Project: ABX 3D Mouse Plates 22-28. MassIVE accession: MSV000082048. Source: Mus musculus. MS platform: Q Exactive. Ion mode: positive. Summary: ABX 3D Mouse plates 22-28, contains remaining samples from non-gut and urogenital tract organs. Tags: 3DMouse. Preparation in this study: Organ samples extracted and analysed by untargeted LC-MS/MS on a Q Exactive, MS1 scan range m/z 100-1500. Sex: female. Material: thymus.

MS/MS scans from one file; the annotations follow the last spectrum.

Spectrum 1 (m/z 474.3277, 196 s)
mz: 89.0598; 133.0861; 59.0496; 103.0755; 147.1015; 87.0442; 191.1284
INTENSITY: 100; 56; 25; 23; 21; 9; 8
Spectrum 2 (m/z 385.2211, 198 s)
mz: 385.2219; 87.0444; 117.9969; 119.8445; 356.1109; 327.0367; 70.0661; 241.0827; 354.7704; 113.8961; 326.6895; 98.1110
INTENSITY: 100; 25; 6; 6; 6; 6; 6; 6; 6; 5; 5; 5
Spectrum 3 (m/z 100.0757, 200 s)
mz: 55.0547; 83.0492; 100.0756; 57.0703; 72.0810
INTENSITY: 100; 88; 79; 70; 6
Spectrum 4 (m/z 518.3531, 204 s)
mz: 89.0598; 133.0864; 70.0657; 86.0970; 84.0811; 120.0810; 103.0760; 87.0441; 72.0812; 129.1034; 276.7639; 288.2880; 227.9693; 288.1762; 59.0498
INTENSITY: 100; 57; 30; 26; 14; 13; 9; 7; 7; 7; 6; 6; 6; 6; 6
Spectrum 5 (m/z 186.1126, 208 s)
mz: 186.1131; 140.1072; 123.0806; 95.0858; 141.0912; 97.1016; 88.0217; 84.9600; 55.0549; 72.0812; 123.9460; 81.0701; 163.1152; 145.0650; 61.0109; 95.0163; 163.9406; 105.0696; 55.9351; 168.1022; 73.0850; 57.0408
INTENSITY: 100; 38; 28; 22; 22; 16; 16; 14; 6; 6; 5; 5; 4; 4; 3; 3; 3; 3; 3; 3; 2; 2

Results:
1 (474.3277): C21H48NO10+; most likely C21H44O10 as [M+NH4]+. No structure assigned. Likely class: Organooxygen compounds.
Fragment ions: 59.0496 C3H7O+; 87.0442 C4H7O2+; 89.0598 C4H9O2+; 103.0755 C5H11O2+; 133.0861 C6H13O3+; 147.1015 C7H15O3+; 191.1284 C9H19O4+
Possible structures for C21H44O10 [M+NH4]+ (probability): CCOCCOCCOCCOCCOCCOCCOCCOCCOCCOC, p=0.12; none of these, p=0.88
2 (385.2211): Unassigned.
3 (100.0757): Ion formula C5H10NO+; adduct and structure open.
Fragment ions: 55.0547 C4H7+; 57.0703 C4H9+; 72.0810 C4H10N+; 83.0492 C5H7O+; 100.0756 C5H10NO+ (precursor)
4 (518.3531): Ion formula C23H52NO11+; adduct and structure open. Likely class: Organooxygen compounds.
Fragment ions: 59.0498 C3H7O+; 87.0441 C4H7O2+; 89.0598 C4H9O2+; 103.0760 C5H11O2+; 133.0864 C6H13O3+
5 (186.1126): Ion formula C9H16NO3+; adduct and structure open.
Fragment ions: 55.0549 C4H7+; 72.0812 C4H10N+; 81.0701 C6H9+; 95.0858 C7H11+; 97.1016 C7H13+; 105.0696 C8H9+; 123.0806 C8H11O+; 140.1072 C8H14NO+; 141.0912 C8H13O2+; 168.1022 C9H14NO2+; 186.1131 C9H16NO3+ (precursor)
